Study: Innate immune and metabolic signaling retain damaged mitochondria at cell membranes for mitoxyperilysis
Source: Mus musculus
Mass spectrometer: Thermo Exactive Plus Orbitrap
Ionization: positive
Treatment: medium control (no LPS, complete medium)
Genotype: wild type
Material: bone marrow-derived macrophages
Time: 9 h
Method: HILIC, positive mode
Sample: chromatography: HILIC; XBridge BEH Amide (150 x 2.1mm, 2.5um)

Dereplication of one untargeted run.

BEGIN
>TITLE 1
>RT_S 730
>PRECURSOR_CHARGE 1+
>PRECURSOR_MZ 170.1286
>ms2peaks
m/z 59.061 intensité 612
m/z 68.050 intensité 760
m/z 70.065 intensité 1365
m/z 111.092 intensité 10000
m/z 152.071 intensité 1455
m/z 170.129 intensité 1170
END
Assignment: The ion is C8H16N3O+. Estimated probability 0.96.
Assigned peaks: m/z 59.061 C2H7N2+ loss of C6H9NO; m/z 68.050 C4H6N+ loss of C4H10N2O; m/z 70.065 C4H8N+ loss of C4H8N2O; m/z 111.092 C6H11N2+ loss of C2H5NO; m/z 170.129 precursor

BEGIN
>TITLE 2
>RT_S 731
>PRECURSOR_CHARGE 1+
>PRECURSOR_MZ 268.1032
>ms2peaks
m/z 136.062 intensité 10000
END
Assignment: C10H13N5O4, seen as [M+H]+; assigned to Adenosine, Nc1ncnc2c1ncn2C1OC(CO)C(O)C1O. Likely class: Purine nucleosides. Estimated probability 0.91.
Assigned peaks: m/z 136.062 C5H6N5+ protonated adenine
Chance of each structure for C10H13N5O4 [M+H]+: Adenosine, Nc1ncnc2c1ncn2C1OC(CO)C(O)C1O: 0.91; not listed: 0.09

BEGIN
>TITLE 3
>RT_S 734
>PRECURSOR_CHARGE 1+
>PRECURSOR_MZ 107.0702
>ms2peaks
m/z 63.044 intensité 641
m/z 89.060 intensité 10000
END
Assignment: The ion is C4H11O3+. Estimated probability 1.00.
Assigned peaks: m/z 63.044 C2H7O2+ loss of C2H4O; m/z 89.060 C4H9O2+ loss of H2O
Chance of each structure for C4H10O3 [M+H]+: Diethylene glycol, OCCOCCO: 0.11; 1,2,4-Butanetriol, OCCC(O)CO: 0.09; 3-methoxypropane-1,2-diol, COCC(O)CO: 0.04; not listed: 0.76

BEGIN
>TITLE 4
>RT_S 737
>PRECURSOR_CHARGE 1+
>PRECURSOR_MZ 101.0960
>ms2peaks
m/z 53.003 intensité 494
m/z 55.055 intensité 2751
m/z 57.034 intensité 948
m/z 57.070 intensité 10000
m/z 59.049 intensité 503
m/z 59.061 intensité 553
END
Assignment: Likely formula C6H12O ([M+H]+, ion C6H13O+). Estimated probability 0.90.
Assigned peaks: m/z 55.055 C4H7+ loss of C2H6O; m/z 57.034 C3H5O+ loss of C3H8; m/z 57.070 C4H9+ loss of C2H4O; m/z 59.049 C3H7O+ loss of C3H6
Chance of each structure: n-Butyl vinyl ether, C=COCCCC as [M+H]+: 0.09; 2-Butoxyethanol, CCCCOCCO as [M+H-H2O]+: 0.04; 1-ethenoxy-2-methylpropane, C=COCC(C)C as [M+H]+: 0.04; 3-methylpentanal, CCC(C)CC=O as [M+H]+: 0.03; 3,3-Dimethylbutyraldehyde, CC(C)(C)CC=O as [M+H]+: 0.03; not listed: 0.77

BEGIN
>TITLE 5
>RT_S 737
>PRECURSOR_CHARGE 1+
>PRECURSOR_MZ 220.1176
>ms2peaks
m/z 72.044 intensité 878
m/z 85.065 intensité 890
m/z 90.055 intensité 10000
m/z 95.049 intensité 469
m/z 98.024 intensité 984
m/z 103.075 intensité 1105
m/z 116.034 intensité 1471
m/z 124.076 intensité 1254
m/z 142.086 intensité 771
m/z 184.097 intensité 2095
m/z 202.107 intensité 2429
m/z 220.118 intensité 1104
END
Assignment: [M+H]+, C9H17NO5, C(O)(C(=O)NCCC(=O)O)C(C)(C)CO, pantothenic acid [level 2] A positional isomer or stereoisomer could give the same spectrum. (Organooxygen compounds).
Assigned peaks: m/z 72.044 C3H6NO+ loss of C6H12O4; m/z 85.065 C5H9O+ loss of C4H9NO4; m/z 90.055 C3H8NO2+ loss of C6H10O3; m/z 95.049 C6H7O+ loss of C3H11NO4; m/z 98.024 C4H4NO2+ loss of C5H14O3; m/z 103.075 C5H11O2+ (*C(O)C(C)(C)CO); m/z 116.034 C4H6NO3+ (*C(=O)NCCC(=O)O); m/z 124.076 C7H10NO+ loss of C2H8O4; m/z 142.086 C7H12NO2+ loss of C2H6O3; m/z 184.097 C9H14NO3+ loss of 2 H2O; m/z 202.107 C9H16NO4+ loss of H2O; m/z 220.118 precursor

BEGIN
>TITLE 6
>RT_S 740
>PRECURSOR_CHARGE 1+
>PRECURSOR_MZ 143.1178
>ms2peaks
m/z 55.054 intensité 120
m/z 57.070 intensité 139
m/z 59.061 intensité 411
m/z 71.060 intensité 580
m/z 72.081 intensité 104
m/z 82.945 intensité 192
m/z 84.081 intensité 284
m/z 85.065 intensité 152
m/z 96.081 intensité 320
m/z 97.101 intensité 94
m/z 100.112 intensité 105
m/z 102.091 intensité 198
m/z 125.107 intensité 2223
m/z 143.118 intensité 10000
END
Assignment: The ion is C7H15N2O+. Estimated probability 0.92.
Assigned peaks: m/z 55.054 C4H7+ loss of C3H8N2O; m/z 57.070 C4H9+ loss of C3H6N2O; m/z 59.061 C2H7N2+ loss of C5H8O; m/z 71.060 C3H7N2+ loss of C4H8O; m/z 72.081 C4H10N+ loss of C3H5NO; m/z 84.081 C5H10N+ loss of C2H5NO; m/z 85.065 C5H9O+ loss of C2H6N2; m/z 96.081 C6H10N+ loss of CH5NO; m/z 100.112 C6H14N+ loss of HNCO; m/z 102.091 C5H12NO+ loss of C2H3N; m/z 125.107 C7H13N2+ loss of H2O; m/z 143.118 precursor

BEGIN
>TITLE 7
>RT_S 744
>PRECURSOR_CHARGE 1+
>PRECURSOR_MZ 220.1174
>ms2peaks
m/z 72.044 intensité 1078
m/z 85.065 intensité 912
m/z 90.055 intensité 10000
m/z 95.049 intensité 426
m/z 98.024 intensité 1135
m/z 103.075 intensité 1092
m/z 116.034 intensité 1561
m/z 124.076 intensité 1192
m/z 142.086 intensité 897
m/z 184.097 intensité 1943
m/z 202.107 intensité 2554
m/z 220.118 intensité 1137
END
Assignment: C9H17NO5, seen as [M+H]+. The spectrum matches pantothenic acid, C(=O)(O)CCNC(=O)C(O)C(C)(C)CO (MSI level 2). (Organooxygen compounds).
Assigned peaks: m/z 72.044 C3H6NO+ loss of C6H12O4; m/z 85.065 C5H9O+ loss of C4H9NO4; m/z 90.055 C3H8NO2+ loss of C6H10O3; m/z 95.049 C6H7O+ loss of C3H11NO4; m/z 98.024 C4H4NO2+ loss of C5H14O3; m/z 103.075 C5H11O2+ (*C(O)C(C)(C)CO); m/z 116.034 C4H6NO3+ (*C(=O)NCCC(=O)O); m/z 124.076 C7H10NO+ loss of C2H8O4; m/z 142.086 C7H12NO2+ loss of C2H6O3; m/z 184.097 C9H14NO3+ loss of 2 H2O; m/z 202.107 C9H16NO4+ loss of H2O; m/z 220.118 precursor

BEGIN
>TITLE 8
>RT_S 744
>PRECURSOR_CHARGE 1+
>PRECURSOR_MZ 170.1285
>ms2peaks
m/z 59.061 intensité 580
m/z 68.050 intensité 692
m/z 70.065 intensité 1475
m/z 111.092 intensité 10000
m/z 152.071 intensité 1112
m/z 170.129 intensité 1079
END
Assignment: The ion is C8H16N3O+. Estimated probability 0.96.
Assigned peaks: m/z 59.061 C2H7N2+ loss of C6H9NO; m/z 68.050 C4H6N+ loss of C4H10N2O; m/z 70.065 C4H8N+ loss of C4H8N2O; m/z 111.092 C6H11N2+ loss of C2H5NO; m/z 170.129 precursor

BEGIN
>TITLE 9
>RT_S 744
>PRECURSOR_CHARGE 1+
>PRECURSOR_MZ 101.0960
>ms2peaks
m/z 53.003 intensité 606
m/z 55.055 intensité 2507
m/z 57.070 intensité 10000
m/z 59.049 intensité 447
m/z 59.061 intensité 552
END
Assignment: Likely formula C6H12O ([M+H]+, ion C6H13O+). Likely class: Organooxygen compounds. Estimated probability 0.91.
Assigned peaks: m/z 55.055 C4H7+ loss of C2H6O; m/z 57.070 C4H9+ loss of C2H4O; m/z 59.049 C3H7O+ loss of C3H6
Chance of each structure: n-Butyl vinyl ether, C=COCCCC as [M+H]+: 0.09; 2-Butoxyethanol, CCCCOCCO as [M+H-H2O]+: 0.04; 1-ethenoxy-2-methylpropane, C=COCC(C)C as [M+H]+: 0.04; 3-methylpentanal, CCC(C)CC=O as [M+H]+: 0.03; 3,3-Dimethylbutyraldehyde, CC(C)(C)CC=O as [M+H]+: 0.03; not listed: 0.77

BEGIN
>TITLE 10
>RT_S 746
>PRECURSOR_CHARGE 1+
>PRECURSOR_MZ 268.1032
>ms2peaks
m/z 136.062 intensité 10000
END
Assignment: C10H13N5O4, seen as [M+H]+; assigned to Adenosine, Nc1ncnc2c1ncn2C1OC(CO)C(O)C1O. Likely class: Purine nucleosides. Estimated probability 0.91.
Assigned peaks: m/z 136.062 C5H6N5+ protonated adenine
Chance of each structure for C10H13N5O4 [M+H]+: Adenosine, Nc1ncnc2c1ncn2C1OC(CO)C(O)C1O: 0.91; not listed: 0.09

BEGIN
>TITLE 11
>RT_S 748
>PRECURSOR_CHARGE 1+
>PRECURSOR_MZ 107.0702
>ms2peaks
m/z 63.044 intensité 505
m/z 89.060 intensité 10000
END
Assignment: The ion is C4H11O3+. Estimated probability 1.00.
Assigned peaks: m/z 63.044 C2H7O2+ loss of C2H4O; m/z 89.060 C4H9O2+ loss of H2O
Chance of each structure for C4H10O3 [M+H]+: Diethylene glycol, OCCOCCO: 0.14; 1,2,4-Butanetriol, OCCC(O)CO: 0.08; 3-methoxypropane-1,2-diol, COCC(O)CO: 0.03; not listed: 0.75

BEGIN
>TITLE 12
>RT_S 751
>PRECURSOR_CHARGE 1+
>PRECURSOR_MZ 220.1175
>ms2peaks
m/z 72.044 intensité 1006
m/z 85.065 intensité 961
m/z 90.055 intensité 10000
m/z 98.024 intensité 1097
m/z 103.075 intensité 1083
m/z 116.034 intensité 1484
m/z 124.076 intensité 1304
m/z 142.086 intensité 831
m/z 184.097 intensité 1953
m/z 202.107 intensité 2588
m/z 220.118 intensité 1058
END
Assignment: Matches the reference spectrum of pantothenic acid. Formula C9H17NO5, ion [M+H]+, structure CC(C)(CO)C(O)C(=O)NCCC(=O)O. Stereochemistry is not determined. (Organic oxygen compounds / Organooxygen compounds).
Assigned peaks: m/z 72.044 C3H6NO+ loss of C6H12O4; m/z 85.065 C5H9O+ loss of C4H9NO4; m/z 90.055 C3H8NO2+ loss of C6H10O3; m/z 98.024 C4H4NO2+ loss of C5H14O3; m/z 103.075 C5H11O2+ (*C(O)C(C)(C)CO); m/z 116.034 C4H6NO3+ (*C(=O)NCCC(=O)O); m/z 124.076 C7H10NO+ loss of C2H8O4; m/z 142.086 C7H12NO2+ loss of C2H6O3; m/z 184.097 C9H14NO3+ loss of 2 H2O; m/z 202.107 C9H16NO4+ loss of H2O; m/z 220.118 precursor

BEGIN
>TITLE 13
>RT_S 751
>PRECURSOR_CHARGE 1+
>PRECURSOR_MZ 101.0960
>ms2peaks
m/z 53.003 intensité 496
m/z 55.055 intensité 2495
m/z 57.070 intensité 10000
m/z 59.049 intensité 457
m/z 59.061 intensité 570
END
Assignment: Likely formula C6H12O ([M+H]+, ion C6H13O+). Likely class: Organooxygen compounds. Estimated probability 0.91.
Assigned peaks: m/z 55.055 C4H7+ loss of C2H6O; m/z 57.070 C4H9+ loss of C2H4O; m/z 59.049 C3H7O+ loss of C3H6
Chance of each structure: n-Butyl vinyl ether, C=COCCCC as [M+H]+: 0.09; 2-Butoxyethanol, CCCCOCCO as [M+H-H2O]+: 0.04; 1-ethenoxy-2-methylpropane, C=COCC(C)C as [M+H]+: 0.04; 3-methylpentanal, CCC(C)CC=O as [M+H]+: 0.03; 3,3-Dimethylbutyraldehyde, CC(C)(C)CC=O as [M+H]+: 0.03; not listed: 0.77

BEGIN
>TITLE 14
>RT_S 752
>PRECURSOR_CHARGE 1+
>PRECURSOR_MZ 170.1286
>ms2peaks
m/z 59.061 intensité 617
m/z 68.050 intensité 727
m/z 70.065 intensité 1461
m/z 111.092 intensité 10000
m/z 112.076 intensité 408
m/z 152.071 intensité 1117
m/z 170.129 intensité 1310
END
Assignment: The ion is C8H16N3O+. Estimated probability 0.96.
Assigned peaks: m/z 59.061 C2H7N2+ loss of C6H9NO; m/z 68.050 C4H6N+ loss of C4H10N2O; m/z 70.065 C4H8N+ loss of C4H8N2O; m/z 111.092 C6H11N2+ loss of C2H5NO; m/z 112.076 C6H10NO+ loss of C2H6N2; m/z 170.129 precursor

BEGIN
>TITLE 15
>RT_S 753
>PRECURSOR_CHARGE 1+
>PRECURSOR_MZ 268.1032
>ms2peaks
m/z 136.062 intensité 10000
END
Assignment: C10H13N5O4, seen as [M+H]+; assigned to Adenosine, Nc1ncnc2c1ncn2C1OC(CO)C(O)C1O. Estimated probability 0.91.
Assigned peaks: m/z 136.062 C5H6N5+ protonated adenine
Chance of each structure for C10H13N5O4 [M+H]+: Adenosine, Nc1ncnc2c1ncn2C1OC(CO)C(O)C1O: 0.91; not listed: 0.09

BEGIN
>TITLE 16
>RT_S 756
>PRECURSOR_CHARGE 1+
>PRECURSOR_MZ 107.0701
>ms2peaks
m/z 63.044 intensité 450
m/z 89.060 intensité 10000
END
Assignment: Likely formula C4H10O3 ([M+H]+, ion C4H11O3+). Estimated probability 0.77.
Assigned peaks: m/z 63.044 C2H7O2+ loss of C2H4O; m/z 89.060 C4H9O2+ loss of H2O
Chance of each structure for C4H10O3 [M+H]+: Diethylene glycol, OCCOCCO: 0.41; 1,2,4-Butanetriol, OCCC(O)CO: 0.19; 3-methoxypropane-1,2-diol, COCC(O)CO: 0.09; not listed: 0.31

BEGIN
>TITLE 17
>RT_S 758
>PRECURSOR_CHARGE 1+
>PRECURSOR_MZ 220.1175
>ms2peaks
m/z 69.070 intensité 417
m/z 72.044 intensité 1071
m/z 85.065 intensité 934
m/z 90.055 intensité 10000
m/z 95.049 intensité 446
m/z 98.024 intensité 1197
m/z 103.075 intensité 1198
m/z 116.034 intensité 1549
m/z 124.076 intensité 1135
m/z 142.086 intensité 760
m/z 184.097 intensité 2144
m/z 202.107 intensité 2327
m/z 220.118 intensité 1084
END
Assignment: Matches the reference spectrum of pantothenic acid. Formula C9H17NO5, ion [M+H]+, structure CC(C)(CO)C(O)C(=O)NCCC(=O)O. No standard was run, so an isomer is possible. Belongs to Organic oxygen compounds > Organooxygen compounds.
Assigned peaks: m/z 69.070 C5H9+ loss of C4H9NO5; m/z 72.044 C3H6NO+ loss of C6H12O4; m/z 85.065 C5H9O+ loss of C4H9NO4; m/z 90.055 C3H8NO2+ loss of C6H10O3; m/z 95.049 C6H7O+ loss of C3H11NO4; m/z 98.024 C4H4NO2+ loss of C5H14O3; m/z 103.075 C5H11O2+ (*C(O)C(C)(C)CO); m/z 116.034 C4H6NO3+ (*C(=O)NCCC(=O)O); m/z 124.076 C7H10NO+ loss of C2H8O4; m/z 142.086 C7H12NO2+ loss of C2H6O3; m/z 184.097 C9H14NO3+ loss of 2 H2O; m/z 202.107 C9H16NO4+ loss of H2O; m/z 220.118 precursor

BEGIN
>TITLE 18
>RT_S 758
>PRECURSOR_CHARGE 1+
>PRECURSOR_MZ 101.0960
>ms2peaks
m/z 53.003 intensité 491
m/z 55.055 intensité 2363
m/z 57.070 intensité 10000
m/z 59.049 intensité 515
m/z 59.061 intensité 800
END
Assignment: Likely formula C6H12O ([M+H]+, ion C6H13O+). Estimated probability 0.91.
Assigned peaks: m/z 55.055 C4H7+ loss of C2H6O; m/z 57.070 C4H9+ loss of C2H4O; m/z 59.049 C3H7O+ loss of C3H6
Chance of each structure: n-Butyl vinyl ether, C=COCCCC as [M+H]+: 0.09; 2-Butoxyethanol, CCCCOCCO as [M+H-H2O]+: 0.04; 1-ethenoxy-2-methylpropane, C=COCC(C)C as [M+H]+: 0.04; 3-methylpentanal, CCC(C)CC=O as [M+H]+: 0.03; 3,3-Dimethylbutyraldehyde, CC(C)(C)CC=O as [M+H]+: 0.03; not listed: 0.77

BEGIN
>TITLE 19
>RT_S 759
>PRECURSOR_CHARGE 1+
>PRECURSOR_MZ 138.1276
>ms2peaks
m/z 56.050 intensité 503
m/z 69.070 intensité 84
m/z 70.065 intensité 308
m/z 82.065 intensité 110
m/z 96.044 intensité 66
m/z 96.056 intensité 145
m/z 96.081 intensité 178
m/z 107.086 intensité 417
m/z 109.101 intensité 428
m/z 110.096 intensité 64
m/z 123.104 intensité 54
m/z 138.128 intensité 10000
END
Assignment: The ion is C9H16N+. Estimated probability 0.95.
Assigned peaks: m/z 56.050 C3H6N+ loss of C6H10; m/z 69.070 C5H9+ loss of C4H7N; m/z 70.065 C4H8N+ loss of C5H8; m/z 82.065 C5H8N+ loss of C4H8; m/z 96.081 C6H10N+ loss of C3H6; m/z 107.086 C8H11+ loss of CH5N; m/z 109.101 C8H13+ loss of CH3N; m/z 110.096 C7H12N+ loss of C2H4; m/z 138.128 precursor

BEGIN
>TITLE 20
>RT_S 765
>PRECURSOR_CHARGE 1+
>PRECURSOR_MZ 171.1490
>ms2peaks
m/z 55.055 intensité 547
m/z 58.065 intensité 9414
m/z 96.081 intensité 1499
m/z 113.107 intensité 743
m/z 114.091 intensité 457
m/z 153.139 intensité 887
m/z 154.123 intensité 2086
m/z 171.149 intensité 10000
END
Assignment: The ion is C9H19N2O+. Estimated probability 1.00.
Assigned peaks: m/z 55.055 C4H7+ loss of C5H12N2O; m/z 58.065 C3H8N+ loss of C6H11NO; m/z 96.081 C6H10N+ loss of C3H9NO; m/z 113.107 C6H13N2+ loss of C3H6O; m/z 114.091 C6H12NO+ loss of C3H7N; m/z 153.139 C9H17N2+ loss of H2O; m/z 154.123 C9H16NO+ loss of NH3; m/z 171.149 precursor
